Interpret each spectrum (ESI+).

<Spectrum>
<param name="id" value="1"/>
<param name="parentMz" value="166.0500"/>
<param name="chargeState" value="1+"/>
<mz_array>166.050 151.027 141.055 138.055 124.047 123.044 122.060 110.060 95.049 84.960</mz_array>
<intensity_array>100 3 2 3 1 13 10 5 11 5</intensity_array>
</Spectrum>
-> C8H7NO3, [M+H]+: Coixol or an isomer (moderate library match). COc1ccc2[nH]c(=O)oc2c1. Compound class: Organoheterocyclic compounds / Benzoxazoles. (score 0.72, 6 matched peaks). Retention time: 119 s.
Fragment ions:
  166.050 precursor
  151.027 C7H5NO3+•
  138.055 C7H8NO2+ loss of CO
  123.044 C7H7O2+ loss of HNCO
  122.060 C7H8NO+ loss of CO2
  110.060 C6H8NO+ loss of C2O2
  95.049 C6H7O+ loss of C2HNO2

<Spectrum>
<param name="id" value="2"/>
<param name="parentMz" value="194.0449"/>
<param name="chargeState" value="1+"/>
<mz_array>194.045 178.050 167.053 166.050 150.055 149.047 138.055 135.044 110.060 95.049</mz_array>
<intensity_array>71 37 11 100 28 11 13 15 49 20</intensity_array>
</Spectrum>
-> Ion formula C9H8NO4+; adduct and structure open. Retention time: 124 s.
Fragment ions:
  194.045 precursor
  166.050 C8H8NO3+ loss of CO
  150.055 C8H8NO2+ loss of CO2
  149.047 C8H7NO2+•
  138.055 C7H8NO2+ loss of C2O2
  135.044 C8H7O2+ loss of CHNO2
  110.060 C6H8NO+ loss of C3O3
  95.049 C6H7O+ loss of C3HNO3

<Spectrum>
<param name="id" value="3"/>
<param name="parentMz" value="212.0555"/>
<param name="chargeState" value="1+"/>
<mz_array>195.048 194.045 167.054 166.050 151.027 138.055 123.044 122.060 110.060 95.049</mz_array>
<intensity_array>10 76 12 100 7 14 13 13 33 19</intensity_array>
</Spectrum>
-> Ion formula C9H10NO5+; adduct and structure open. Likely class: Benzoxazines. Retention time: 124 s.
Fragment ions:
  194.045 C9H8NO4+ loss of H2O
  166.050 C8H8NO3+ loss of CH2O2
  138.055 C7H8NO2+ loss of C2H2O3
  123.044 C7H7O2+ loss of C2H3NO3
  122.060 C7H8NO+ loss of C2H2O4
  110.060 C6H8NO+
  95.049 C6H7O+

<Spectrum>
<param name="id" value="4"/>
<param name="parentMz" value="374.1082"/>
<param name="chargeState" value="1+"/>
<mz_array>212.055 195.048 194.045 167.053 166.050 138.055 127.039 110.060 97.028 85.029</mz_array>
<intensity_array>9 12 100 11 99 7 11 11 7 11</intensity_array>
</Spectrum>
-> Formula C15H19NO10, ion [M+H]+. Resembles DIMBOA + O-Hex (COc1ccc2c(c1)OC(OC1OC(CO)C(O)C(O)C1O)C(=O)N2O) but not peak for peak; possibly an isomer. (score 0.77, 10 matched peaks). Retention time: 124 s.
Fragment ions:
  212.055 C9H10NO5+
  194.045 C9H8NO4+
  166.050 C8H8NO3+
  138.055 C7H8NO2+
  110.060 C6H8NO+
  85.029 C4H5O2+

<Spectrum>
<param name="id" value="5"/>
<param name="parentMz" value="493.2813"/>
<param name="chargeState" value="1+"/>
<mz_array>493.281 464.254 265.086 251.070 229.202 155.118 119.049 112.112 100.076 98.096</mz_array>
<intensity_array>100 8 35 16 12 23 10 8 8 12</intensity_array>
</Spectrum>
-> Ion formula C28H37N4O4+; adduct and structure open. Retention time: 124 s.
Fragment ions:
  493.281 precursor
  464.254 C27H34N3O4+ loss of CH3N
  265.086 C17H13O3+
  251.070 C16H11O3+
  229.202 C11H25N4O+
  155.118 C8H15N2O+
  119.049 C8H7O+
  112.112 C7H14N+
  100.076 C5H10NO+
  98.096 C6H12N+

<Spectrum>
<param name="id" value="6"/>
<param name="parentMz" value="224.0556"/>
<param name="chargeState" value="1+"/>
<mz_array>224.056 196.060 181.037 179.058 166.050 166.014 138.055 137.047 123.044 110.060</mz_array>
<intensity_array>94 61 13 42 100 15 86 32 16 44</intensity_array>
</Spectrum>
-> Ion formula C10H10NO5+; adduct and structure open. Retention time: 125 s.
Fragment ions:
  224.056 precursor
  196.060 C9H10NO4+ loss of CO
  181.037 C8H7NO4+•
  179.058 C9H9NO3+•
  166.050 C8H8NO3+ loss of C2H2O2
  166.014 C7H4NO4+ loss of C3H6O
  138.055 C7H8NO2+ loss of C3H2O3
  137.047 C7H7NO2+•
  123.044 C7H7O2+
  110.060 C6H8NO+

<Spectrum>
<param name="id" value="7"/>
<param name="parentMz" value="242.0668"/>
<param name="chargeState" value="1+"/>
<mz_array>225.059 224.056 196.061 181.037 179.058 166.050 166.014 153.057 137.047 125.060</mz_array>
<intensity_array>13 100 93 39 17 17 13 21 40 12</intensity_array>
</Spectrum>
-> Ion C10H12NO6+, likely [M+H]+ of C10H11NO6; structure open. Retention time: 125 s.
Ranked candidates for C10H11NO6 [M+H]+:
  2,4-Dihydroxy-7,8-dimethoxy-2H-1,4-benzoxazin-3(4H)-one, COc1ccc2c(c1OC)OC(O)C(=O)N2O (0.15)
  2,4-Dihydroxy-6,7-dimethoxy-2H-1,4-benzoxazin-3(4H)-one, COc1cc2c(cc1OC)N(O)C(=O)C(O)O2 (0.08)
  COc1cc(CC(=O)O)c([N+](=O)[O-])cc1OC (0.04)
  none of these (0.73)
Fragment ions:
  224.056 C10H10NO5+ loss of H2O
  196.061 C9H10NO4+ loss of CH2O2
  181.037 C8H7NO4+•
  179.058 C9H9NO3+•
  166.050 C8H8NO3+ loss of C2H4O3
  166.014 C7H4NO4+ loss of C3H8O2
  137.047 C7H7NO2+•
  125.060 C7H9O2+

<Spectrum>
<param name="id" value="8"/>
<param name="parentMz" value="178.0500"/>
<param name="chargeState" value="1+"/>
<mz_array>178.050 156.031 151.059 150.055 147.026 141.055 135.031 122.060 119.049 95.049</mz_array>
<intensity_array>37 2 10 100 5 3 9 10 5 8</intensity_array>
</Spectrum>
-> Ion formula C9H8NO3+; adduct and structure open. Retention time: 126 s.
Fragment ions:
  178.050 precursor
  150.055 C8H8NO2+ loss of CO
  122.060 C7H8NO+ loss of C2O2
  119.049 C8H7O+ loss of CHNO2
  95.049 C6H7O+ loss of C3HNO2

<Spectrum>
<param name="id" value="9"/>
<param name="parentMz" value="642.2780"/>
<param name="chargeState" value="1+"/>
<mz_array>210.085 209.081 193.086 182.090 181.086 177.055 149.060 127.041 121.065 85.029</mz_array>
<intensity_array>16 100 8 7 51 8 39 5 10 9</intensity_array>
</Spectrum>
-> Ion C30H44NO14+, likely [M+NH4]+ of C30H40O14; structure open. Retention time: 129 s.
Fragment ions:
  209.081 C11H13O4+
  193.086 C11H13O3+
  181.086 C10H13O3+
  177.055 C10H9O3+
  149.060 C9H9O2+
  121.065 C8H9O+
  85.029 C4H5O2+

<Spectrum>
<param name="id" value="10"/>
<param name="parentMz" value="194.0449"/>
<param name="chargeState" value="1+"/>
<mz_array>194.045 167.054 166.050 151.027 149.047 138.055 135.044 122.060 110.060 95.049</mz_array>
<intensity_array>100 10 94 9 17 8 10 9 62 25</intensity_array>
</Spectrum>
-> Ion formula C9H8NO4+; adduct and structure open. Retention time: 130 s.
Fragment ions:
  194.045 precursor
  166.050 C8H8NO3+ loss of CO
  149.047 C8H7NO2+•
  138.055 C7H8NO2+ loss of C2O2
  135.044 C8H7O2+ loss of CHNO2
  122.060 C7H8NO+ loss of C2O3
  110.060 C6H8NO+ loss of C3O3
  95.049 C6H7O+ loss of C3HNO3

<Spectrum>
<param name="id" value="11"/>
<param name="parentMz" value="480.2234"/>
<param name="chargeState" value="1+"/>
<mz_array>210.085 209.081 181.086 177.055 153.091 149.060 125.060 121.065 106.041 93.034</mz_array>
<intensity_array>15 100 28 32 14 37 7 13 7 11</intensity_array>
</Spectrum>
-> Ion C24H34NO9+, likely [M+NH4]+ of C24H30O9; structure open. Retention time: 146 s.
Fragment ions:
  209.081 C11H13O4+
  181.086 C10H13O3+
  177.055 C10H9O3+
  153.091 C9H13O2+
  149.060 C9H9O2+
  125.060 C7H9O2+
  121.065 C8H9O+
  93.034 C6H5O+

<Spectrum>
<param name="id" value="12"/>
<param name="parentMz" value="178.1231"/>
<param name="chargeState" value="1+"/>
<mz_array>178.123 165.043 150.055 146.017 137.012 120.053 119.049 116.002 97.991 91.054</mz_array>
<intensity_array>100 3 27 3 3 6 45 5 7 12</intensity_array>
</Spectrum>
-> Ion formula C11H16NO+; adduct and structure open. Retention time: 150 s.
Fragment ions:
  178.123 precursor
  119.049 C8H7O+ loss of C3H9N
  91.054 C7H7+ loss of C4H9NO

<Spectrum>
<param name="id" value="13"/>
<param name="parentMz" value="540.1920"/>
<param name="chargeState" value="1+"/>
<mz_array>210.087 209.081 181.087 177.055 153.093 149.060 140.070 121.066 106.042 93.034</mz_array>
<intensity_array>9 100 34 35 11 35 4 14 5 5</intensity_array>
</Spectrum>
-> Formula C24H23F2N9O4 ([M+H]+), rings plus double bonds: 17. No structure assigned. Retention time: 150 s.
Fragment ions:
  209.081 C11H13O4+
  153.093 C6H14FO3+
  149.060 C9H9O2+
  121.066 C5H10FO2+

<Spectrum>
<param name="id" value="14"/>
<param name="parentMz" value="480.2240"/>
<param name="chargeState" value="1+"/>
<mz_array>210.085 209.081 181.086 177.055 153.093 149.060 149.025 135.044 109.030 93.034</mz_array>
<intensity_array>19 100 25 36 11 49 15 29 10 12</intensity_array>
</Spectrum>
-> Ion C24H34NO9+, likely [M+NH4]+ of C24H30O9; structure open. Retention time: 152 s.
Fragment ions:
  209.081 C11H13O4+
  181.086 C10H13O3+
  177.055 C10H9O3+
  149.060 C9H9O2+
  135.044 C8H7O2+
  93.034 C6H5O+

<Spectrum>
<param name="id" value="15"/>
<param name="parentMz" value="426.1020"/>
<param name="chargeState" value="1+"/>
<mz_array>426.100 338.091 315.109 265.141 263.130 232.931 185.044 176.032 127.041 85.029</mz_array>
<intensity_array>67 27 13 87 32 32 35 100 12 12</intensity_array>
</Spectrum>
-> No confident match or formula. Retention time: 153 s.

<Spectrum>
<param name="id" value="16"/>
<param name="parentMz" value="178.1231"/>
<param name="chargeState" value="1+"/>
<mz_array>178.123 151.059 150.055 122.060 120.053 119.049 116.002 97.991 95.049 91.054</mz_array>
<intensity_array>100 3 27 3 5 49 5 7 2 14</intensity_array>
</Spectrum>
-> Ion formula C11H16NO+; adduct and structure open. Retention time: 156 s.
Fragment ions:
  178.123 precursor
  122.060 C7H8NO+ loss of C4H8
  119.049 C8H7O+ loss of C3H9N
  95.049 C6H7O+ loss of C5H9N
  91.054 C7H7+ loss of C4H9NO

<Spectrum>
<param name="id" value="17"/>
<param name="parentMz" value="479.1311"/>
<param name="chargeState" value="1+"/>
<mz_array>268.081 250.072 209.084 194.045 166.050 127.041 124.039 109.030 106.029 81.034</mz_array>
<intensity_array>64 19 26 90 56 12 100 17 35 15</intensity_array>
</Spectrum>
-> Unassigned. Retention time: 158 s.

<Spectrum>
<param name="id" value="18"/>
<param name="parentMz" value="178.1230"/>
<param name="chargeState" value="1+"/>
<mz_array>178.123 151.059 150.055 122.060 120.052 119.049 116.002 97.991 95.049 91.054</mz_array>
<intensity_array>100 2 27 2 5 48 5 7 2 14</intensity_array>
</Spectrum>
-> Ion formula C11H16NO+; adduct and structure open. Retention time: 167 s.
Fragment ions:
  178.123 precursor
  122.060 C7H8NO+ loss of C4H8
  119.049 C8H7O+ loss of C3H9N
  95.049 C6H7O+ loss of C5H9N
  91.054 C7H7+ loss of C4H9NO

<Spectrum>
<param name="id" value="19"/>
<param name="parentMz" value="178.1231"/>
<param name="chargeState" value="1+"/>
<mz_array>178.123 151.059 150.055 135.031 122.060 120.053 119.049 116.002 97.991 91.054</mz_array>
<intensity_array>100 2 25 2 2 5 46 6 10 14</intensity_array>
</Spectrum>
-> Ion formula C11H16NO+; adduct and structure open. Retention time: 182 s.
Fragment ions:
  178.123 precursor
  122.060 C7H8NO+ loss of C4H8
  119.049 C8H7O+ loss of C3H9N
  91.054 C7H7+ loss of C4H9NO

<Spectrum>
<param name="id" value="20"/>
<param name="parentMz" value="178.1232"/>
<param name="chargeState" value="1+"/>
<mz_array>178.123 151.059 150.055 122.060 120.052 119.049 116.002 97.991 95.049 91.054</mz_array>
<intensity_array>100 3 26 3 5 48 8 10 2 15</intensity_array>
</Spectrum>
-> Ion formula C11H16NO+; adduct and structure open. Retention time: 189 s.
Fragment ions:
  178.123 precursor
  122.060 C7H8NO+ loss of C4H8
  119.049 C8H7O+ loss of C3H9N
  95.049 C6H7O+ loss of C5H9N
  91.054 C7H7+ loss of C4H9NO

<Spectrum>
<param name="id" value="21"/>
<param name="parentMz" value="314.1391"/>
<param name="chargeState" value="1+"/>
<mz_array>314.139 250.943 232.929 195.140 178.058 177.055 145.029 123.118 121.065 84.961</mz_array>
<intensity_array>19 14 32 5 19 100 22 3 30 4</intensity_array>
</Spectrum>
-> Ion formula C18H20NO4+; adduct and structure open. Likely class: Phenols. Retention time: 189 s.
Fragment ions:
  314.139 precursor
  177.055 C10H9O3+
  145.029 C9H5O2+
  121.065 C8H9O+

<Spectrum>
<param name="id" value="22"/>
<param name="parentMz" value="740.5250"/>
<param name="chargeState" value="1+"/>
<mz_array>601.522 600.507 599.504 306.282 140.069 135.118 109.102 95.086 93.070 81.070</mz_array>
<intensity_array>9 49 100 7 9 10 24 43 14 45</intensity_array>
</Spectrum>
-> PE 36:4, C41H74NO8P, [M+H]+; phosphatidylethanolamine by its class-specific fragments. Sum composition; the individual chains are not resolved. Retention time: 199 s.
Fragment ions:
  599.504 C39H67O4+
  135.118 C10H15+
  109.102 C8H13+
  95.086 C7H11+
  93.070 C7H9+
  81.070 C6H9+

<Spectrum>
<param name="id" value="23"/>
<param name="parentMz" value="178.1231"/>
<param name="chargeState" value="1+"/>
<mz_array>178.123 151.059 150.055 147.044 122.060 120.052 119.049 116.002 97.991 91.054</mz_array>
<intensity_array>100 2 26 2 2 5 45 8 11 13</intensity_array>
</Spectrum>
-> Ion formula C11H16NO+; adduct and structure open. Retention time: 202 s.
Fragment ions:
  178.123 precursor
  122.060 C7H8NO+ loss of C4H8
  119.049 C8H7O+ loss of C3H9N
  91.054 C7H7+ loss of C4H9NO

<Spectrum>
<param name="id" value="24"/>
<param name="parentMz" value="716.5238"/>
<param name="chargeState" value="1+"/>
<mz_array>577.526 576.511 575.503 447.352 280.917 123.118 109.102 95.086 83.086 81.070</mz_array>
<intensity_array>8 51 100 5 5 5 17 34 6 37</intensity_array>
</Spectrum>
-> Level 3: PE 34:2 | C39H74NO8P | [M+H]+. Retention time: 203 s.
Fragment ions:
  576.511 C33H71NO4P+
  575.503 C37H67O4+
  123.118 C9H15+
  95.086 C7H11+
  83.086 C6H11+
  81.070 C6H9+

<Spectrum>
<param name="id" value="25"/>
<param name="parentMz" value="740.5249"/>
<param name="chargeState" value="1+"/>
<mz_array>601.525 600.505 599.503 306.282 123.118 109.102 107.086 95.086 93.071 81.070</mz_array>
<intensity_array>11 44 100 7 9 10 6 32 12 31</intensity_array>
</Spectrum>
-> [M+H]+ of PE 36:4, C41H74NO8P (rule-based lipid annotation). Sum composition; the individual chains are not resolved. Retention time: 204 s.
Fragment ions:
  599.503 C39H67O4+
  123.118 C9H15+
  107.086 C8H11+
  95.086 C7H11+
  93.071 C7H9+
  81.070 C6H9+

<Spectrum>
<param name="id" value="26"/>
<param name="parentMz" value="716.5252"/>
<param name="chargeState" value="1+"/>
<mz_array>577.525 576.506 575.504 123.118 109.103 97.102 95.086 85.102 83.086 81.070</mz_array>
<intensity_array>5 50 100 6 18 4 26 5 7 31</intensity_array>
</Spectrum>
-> phosphatidylethanolamine; PE 34:2; C39H74NO8P; [M+H]+. Retention time: 208 s.
Fragment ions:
  575.504 C37H67O4+
  95.086 C7H11+
  85.102 C6H13+
  83.086 C6H11+
  81.070 C6H9+

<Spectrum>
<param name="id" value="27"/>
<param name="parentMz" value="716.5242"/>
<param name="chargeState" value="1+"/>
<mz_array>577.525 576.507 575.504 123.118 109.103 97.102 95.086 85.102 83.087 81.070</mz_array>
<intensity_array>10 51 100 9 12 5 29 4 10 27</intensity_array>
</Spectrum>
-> Lipid: PE 34:2 (C39H74NO8P, [M+H]+). Retention time: 213 s.
Fragment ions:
  575.504 C37H67O4+
  97.102 C7H13+
  95.086 C7H11+
  85.102 C6H13+
  81.070 C6H9+

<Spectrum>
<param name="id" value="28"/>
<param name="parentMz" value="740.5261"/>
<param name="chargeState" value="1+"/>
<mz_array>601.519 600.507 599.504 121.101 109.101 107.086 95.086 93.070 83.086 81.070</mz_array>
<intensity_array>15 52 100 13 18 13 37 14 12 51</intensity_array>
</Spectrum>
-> Lipid: PE 36:4 (C41H74NO8P, [M+H]+). Retention time: 215 s.
Fragment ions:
  601.519 C39H69O4+
  599.504 C39H67O4+
  121.101 C9H13+
  109.101 C8H13+
  107.086 C8H11+
  95.086 C7H11+
  93.070 C7H9+
  83.086 C6H11+
  81.070 C6H9+

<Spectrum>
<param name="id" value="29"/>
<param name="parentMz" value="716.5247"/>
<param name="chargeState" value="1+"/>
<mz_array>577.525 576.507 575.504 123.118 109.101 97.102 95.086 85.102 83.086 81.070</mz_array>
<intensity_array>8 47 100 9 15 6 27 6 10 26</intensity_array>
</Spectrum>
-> Fragments are those of a phosphatidylethanolamine. Mass fits PE 34:2, C39H74NO8P, as [M+H]+. Retention time: 219 s.
Fragment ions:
  575.504 C37H67O4+
  109.101 C8H13+
  97.102 C7H13+
  95.086 C7H11+
  85.102 C6H13+
  83.086 C6H11+
  81.070 C6H9+

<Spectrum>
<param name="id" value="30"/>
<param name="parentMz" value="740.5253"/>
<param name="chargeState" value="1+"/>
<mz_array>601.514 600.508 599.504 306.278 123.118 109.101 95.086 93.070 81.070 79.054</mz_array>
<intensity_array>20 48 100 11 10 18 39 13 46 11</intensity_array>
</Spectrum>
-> Lipid: PE 36:4 (C41H74NO8P, [M+H]+). Retention time: 220 s.
Fragment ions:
  599.504 C39H67O4+
  306.278 C20H36NO+
  109.101 C8H13+
  95.086 C7H11+
  93.070 C7H9+
  81.070 C6H9+
  79.054 C6H7+

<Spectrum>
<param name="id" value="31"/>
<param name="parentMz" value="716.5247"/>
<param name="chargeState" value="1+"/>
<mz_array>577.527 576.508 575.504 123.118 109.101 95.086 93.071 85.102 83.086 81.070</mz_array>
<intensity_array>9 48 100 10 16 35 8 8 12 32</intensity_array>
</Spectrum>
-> [M+H]+ of PE 34:2, C39H74NO8P (rule-based lipid annotation). Retention time: 224 s.
Fragment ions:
  575.504 C37H67O4+
  109.101 C8H13+
  95.086 C7H11+
  85.102 C6H13+
  83.086 C6H11+
  81.070 C6H9+

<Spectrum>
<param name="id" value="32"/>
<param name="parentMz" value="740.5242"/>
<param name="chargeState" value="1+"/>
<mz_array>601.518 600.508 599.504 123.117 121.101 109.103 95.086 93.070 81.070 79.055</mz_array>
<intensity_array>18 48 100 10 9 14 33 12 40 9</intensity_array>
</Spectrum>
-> Fragments are those of a phosphatidylethanolamine. Mass fits PE 36:4, C41H74NO8P, as [M+H]+. Retention time: 226 s.
Fragment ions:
  601.518 C39H69O4+
  599.504 C39H67O4+
  123.117 C9H15+
  121.101 C9H13+
  95.086 C7H11+
  93.070 C7H9+
  81.070 C6H9+
  79.055 C6H7+

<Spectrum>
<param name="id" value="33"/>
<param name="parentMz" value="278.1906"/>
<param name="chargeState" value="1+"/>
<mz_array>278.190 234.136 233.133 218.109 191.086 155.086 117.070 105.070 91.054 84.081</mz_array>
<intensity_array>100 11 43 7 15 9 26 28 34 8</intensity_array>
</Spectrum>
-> Ion formula C20H24N+; adduct and structure open. Retention time: 226 s.
Fragment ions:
  278.190 precursor
  233.133 C18H17+ loss of C2H7N
  218.109 C17H14+•
  191.086 C15H11+ loss of C5H13N
  155.086 C12H11+
  117.070 C9H9+
  105.070 C8H9+
  91.054 C7H7+
  84.081 C5H10N+

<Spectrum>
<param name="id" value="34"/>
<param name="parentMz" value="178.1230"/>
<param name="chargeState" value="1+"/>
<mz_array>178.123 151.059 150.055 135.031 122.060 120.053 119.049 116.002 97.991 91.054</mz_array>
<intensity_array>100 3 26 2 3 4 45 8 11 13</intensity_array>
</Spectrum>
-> Ion formula C11H16NO+; adduct and structure open. Retention time: 227 s.
Fragment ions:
  178.123 precursor
  122.060 C7H8NO+ loss of C4H8
  119.049 C8H7O+ loss of C3H9N
  91.054 C7H7+ loss of C4H9NO

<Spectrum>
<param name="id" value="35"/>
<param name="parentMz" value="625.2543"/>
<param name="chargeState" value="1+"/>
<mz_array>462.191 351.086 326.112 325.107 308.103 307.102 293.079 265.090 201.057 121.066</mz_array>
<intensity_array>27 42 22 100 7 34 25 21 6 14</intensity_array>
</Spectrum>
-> [M+H]+ of C36H36N2O8: Grossamide or its isomer, COc1cc(C2Oc3c(OC)cc(C=CC(=O)NCCc4ccc(O)cc4)cc3C2C(=O)NCCc2ccc(O)cc2)ccc1O, or an isomer much like it. Likely class: 2-arylbenzofuran flavonoids. Retention time: 228 s.
Ranked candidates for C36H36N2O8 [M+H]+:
  Grossamide or its isomer, COc1cc(C2Oc3c(OC)cc(C=CC(=O)NCCc4ccc(O)cc4)cc3C2C(=O)NCCc2ccc(O)cc2)ccc1O (0.49)
  COc1cc(C=C(Oc2ccc(C=CC(=O)NCCc3ccc(O)cc3)cc2OC)C(=O)NCCc2ccc(O)cc2)ccc1O (0.03)
  none of these (0.48)
Fragment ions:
  462.191 C27H28NO6+
  351.086 C20H15O6+
  325.107 C19H17O5+
  265.090 C20H11N+•

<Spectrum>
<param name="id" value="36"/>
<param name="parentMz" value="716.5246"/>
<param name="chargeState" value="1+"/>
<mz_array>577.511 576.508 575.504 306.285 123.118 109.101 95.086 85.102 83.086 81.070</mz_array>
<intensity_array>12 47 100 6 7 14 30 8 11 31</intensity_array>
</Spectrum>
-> Level 3: PE 34:2 | C39H74NO8P | [M+H]+. Retention time: 230 s.
Fragment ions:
  575.504 C37H67O4+
  109.101 C8H13+
  95.086 C7H11+
  85.102 C6H13+
  83.086 C6H11+
  81.070 C6H9+

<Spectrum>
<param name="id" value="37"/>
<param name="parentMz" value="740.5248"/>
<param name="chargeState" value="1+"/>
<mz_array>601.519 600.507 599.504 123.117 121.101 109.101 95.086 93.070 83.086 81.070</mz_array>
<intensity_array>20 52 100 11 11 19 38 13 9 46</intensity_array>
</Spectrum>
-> Lipid: PE 36:4 (C41H74NO8P, [M+H]+). Retention time: 232 s.
Fragment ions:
  601.519 C39H69O4+
  599.504 C39H67O4+
  123.117 C9H15+
  121.101 C9H13+
  109.101 C8H13+
  95.086 C7H11+
  93.070 C7H9+
  83.086 C6H11+
  81.070 C6H9+

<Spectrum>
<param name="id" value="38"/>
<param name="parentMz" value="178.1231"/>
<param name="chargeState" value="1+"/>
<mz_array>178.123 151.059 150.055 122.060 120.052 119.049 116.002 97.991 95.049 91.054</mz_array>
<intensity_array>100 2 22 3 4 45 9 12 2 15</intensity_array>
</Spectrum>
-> Ion formula C11H16NO+; adduct and structure open. Retention time: 233 s.
Fragment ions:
  178.123 precursor
  122.060 C7H8NO+ loss of C4H8
  119.049 C8H7O+ loss of C3H9N
  91.054 C7H7+ loss of C4H9NO

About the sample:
Organism: Zea mays
MS platform: Q-Exactive
Preparation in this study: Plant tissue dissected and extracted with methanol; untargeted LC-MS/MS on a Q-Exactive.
Treatment: untreated control
Material: corn plant tissue
Extract: methanol
Data set: Corn-Bacillus Interaction V
